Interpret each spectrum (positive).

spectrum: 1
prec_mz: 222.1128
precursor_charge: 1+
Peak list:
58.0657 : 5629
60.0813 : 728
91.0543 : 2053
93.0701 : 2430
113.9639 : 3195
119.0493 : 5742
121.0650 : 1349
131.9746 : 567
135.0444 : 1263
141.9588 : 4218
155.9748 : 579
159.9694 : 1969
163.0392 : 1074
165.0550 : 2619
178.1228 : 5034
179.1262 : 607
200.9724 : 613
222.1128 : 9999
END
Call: The ion is C12H16NO3+. Confidence 1.00. Eluted at 356 s.
Assigned peaks: 58.0657: C3H8N+; 60.0813: C3H10N+; 91.0543: C7H7+; 93.0701: C7H9+; 119.0493: C8H7O+; 121.0650: C8H9O+; 135.0444: C8H7O2+ (loss of C4H9NO); 163.0392: C9H7O3+ (loss of C3H9N); 165.0550: C9H9O3+ (loss of C3H7N); 178.1228: C11H16NO+ (loss of CO2); 222.1128: C12H16NO3+ precursor

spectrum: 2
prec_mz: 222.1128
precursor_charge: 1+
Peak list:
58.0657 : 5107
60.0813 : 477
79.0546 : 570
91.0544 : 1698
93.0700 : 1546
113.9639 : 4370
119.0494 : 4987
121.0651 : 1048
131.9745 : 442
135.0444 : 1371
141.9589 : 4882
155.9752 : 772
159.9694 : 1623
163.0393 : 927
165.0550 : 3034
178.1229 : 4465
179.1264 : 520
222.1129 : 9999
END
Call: The ion is C12H16NO3+. Confidence 1.00. Eluted at 323 s.
Assigned peaks: 58.0657: C3H8N+; 60.0813: C3H10N+; 79.0546: C6H7+; 91.0544: C7H7+; 93.0700: C7H9+; 119.0494: C8H7O+; 121.0651: C8H9O+; 135.0444: C8H7O2+ (loss of C4H9NO); 163.0393: C9H7O3+ (loss of C3H9N); 165.0550: C9H9O3+ (loss of C3H7N); 178.1229: C11H16NO+ (loss of CO2); 222.1129: C12H16NO3+ precursor

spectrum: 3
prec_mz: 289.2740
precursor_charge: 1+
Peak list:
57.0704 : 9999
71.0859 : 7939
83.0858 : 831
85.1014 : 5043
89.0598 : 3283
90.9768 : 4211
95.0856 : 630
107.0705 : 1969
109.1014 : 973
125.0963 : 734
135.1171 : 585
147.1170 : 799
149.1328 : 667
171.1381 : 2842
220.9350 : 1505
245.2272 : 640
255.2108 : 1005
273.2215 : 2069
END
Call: Ion C17H37O3+, likely [M+H]+ of C17H36O3; structure open. Confidence 0.98. Eluted at 357 s.
Assigned peaks: 57.0704: C4H9+; 71.0859: C5H11+; 83.0858: C6H11+; 85.1014: C6H13+; 95.0856: C7H11+; 107.0705: C4H11O3+; 109.1014: C8H13+; 125.0963: C8H13O+; 135.1171: C10H15+; 149.1328: C11H17+
Ranked candidates for C17H36O3 [M+H]+: 2-(2-tridecoxyethoxy)ethanol, CCCCCCCCCCCCCOCCOCCO, p=17%; not listed, p=83%

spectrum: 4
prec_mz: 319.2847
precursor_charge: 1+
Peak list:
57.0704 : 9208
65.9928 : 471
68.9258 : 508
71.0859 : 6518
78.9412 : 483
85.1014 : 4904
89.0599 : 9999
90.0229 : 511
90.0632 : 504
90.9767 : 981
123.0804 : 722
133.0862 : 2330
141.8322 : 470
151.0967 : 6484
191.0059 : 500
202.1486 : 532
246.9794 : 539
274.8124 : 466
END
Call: Neutral formula C18H38O4 ([M+H]+); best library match Triethylene Glycol Monododecyl Ether, SMILES CCCCCCCCCCCCOCCOCCOCCO. Chain isomers are possible. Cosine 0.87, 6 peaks. Eluted at 337 s.
Assigned peaks: 57.0704: C4H9+; 71.0859: C5H11+; 85.1014: C6H13+; 151.0967: C6H15O4+

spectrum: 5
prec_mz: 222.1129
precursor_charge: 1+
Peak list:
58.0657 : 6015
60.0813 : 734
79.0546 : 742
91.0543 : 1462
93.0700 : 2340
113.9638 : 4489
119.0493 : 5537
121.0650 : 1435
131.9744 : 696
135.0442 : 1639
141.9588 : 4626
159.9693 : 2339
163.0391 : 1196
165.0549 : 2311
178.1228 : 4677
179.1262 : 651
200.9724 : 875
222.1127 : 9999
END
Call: The ion is C12H16NO3+. Confidence 1.00. Eluted at 333 s.
Assigned peaks: 58.0657: C3H8N+; 60.0813: C3H10N+; 79.0546: C6H7+; 91.0543: C7H7+; 93.0700: C7H9+; 119.0493: C8H7O+; 121.0650: C8H9O+; 135.0442: C8H7O2+ (loss of C4H9NO); 163.0391: C9H7O3+ (loss of C3H9N); 165.0549: C9H9O3+ (loss of C3H7N); 178.1228: C11H16NO+ (loss of CO2); 222.1127: C12H16NO3+ precursor

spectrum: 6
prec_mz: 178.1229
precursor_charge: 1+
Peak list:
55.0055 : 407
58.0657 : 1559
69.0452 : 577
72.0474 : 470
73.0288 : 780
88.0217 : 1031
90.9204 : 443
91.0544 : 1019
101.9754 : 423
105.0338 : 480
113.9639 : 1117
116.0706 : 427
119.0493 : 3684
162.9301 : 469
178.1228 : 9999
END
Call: The ion is C11H16NO+. Confidence 1.00. Eluted at 320 s.
Assigned peaks: 58.0657: C3H8N+; 91.0544: C7H7+ (loss of C4H9NO); 105.0338: C7H5O+ (loss of C4H11N); 119.0493: C8H7O+ (loss of C3H9N); 178.1228: C11H16NO+ precursor
Ranked candidates for C11H16NO [M]+: trimethyl(phenacyl)azanium, C[N+](C)(C)CC(=O)c1ccccc1, p=26%; (2-formylphenyl)methyl-trimethylazanium, C[N+](C)(C)Cc1ccccc1C=O, p=20%; (3-formylphenyl)methyl-trimethylazanium, C[N+](C)(C)Cc1cccc(C=O)c1, p=13%; [(E)-2-(4-hydroxyphenyl)ethenyl]-trimethylazanium, C[N+](C)(C)C=Cc1ccc(O)cc1, p=12%; (4-formylphenyl)methyl-trimethylazanium, C[N+](C)(C)Cc1ccc(C=O)cc1, p=5%; not listed, p=24%

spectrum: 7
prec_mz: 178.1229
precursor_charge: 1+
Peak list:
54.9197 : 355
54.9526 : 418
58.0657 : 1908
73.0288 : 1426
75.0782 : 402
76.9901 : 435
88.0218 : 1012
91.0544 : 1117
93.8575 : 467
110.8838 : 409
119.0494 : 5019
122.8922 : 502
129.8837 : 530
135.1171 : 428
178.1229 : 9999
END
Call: The ion is C11H16NO+. Confidence 1.00. Eluted at 360 s.
Assigned peaks: 58.0657: C3H8N+; 91.0544: C7H7+ (loss of C4H9NO); 119.0494: C8H7O+ (loss of C3H9N); 135.1171: C10H15+ (loss of HNCO); 178.1229: C11H16NO+ precursor
Ranked candidates for C11H16NO [M]+: trimethyl(phenacyl)azanium, C[N+](C)(C)CC(=O)c1ccccc1, p=26%; (2-formylphenyl)methyl-trimethylazanium, C[N+](C)(C)Cc1ccccc1C=O, p=20%; (3-formylphenyl)methyl-trimethylazanium, C[N+](C)(C)Cc1cccc(C=O)c1, p=13%; [(E)-2-(4-hydroxyphenyl)ethenyl]-trimethylazanium, C[N+](C)(C)C=Cc1ccc(O)cc1, p=12%; (4-formylphenyl)methyl-trimethylazanium, C[N+](C)(C)Cc1ccc(C=O)cc1, p=5%; not listed, p=24%

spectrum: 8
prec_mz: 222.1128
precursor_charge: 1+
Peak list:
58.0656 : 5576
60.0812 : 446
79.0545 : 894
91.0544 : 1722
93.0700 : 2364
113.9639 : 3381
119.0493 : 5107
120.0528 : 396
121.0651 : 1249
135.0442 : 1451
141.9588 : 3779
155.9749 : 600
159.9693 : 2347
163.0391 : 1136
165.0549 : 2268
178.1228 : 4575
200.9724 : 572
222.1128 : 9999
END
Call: The ion is C12H16NO3+. Confidence 1.00. Eluted at 345 s.
Assigned peaks: 58.0656: C3H8N+; 60.0812: C3H10N+; 79.0545: C6H7+; 91.0544: C7H7+; 93.0700: C7H9+; 119.0493: C8H7O+; 121.0651: C8H9O+; 135.0442: C8H7O2+ (loss of C4H9NO); 163.0391: C9H7O3+ (loss of C3H9N); 165.0549: C9H9O3+ (loss of C3H7N); 178.1228: C11H16NO+ (loss of CO2); 222.1128: C12H16NO3+ precursor

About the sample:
MS platform: Q Exactive
Sample: method: C18 positive mode DDA Q Exactive; run type: blank
Title: Maternal Infant Mouse Antibiotics
Tags: antibiotics, milk
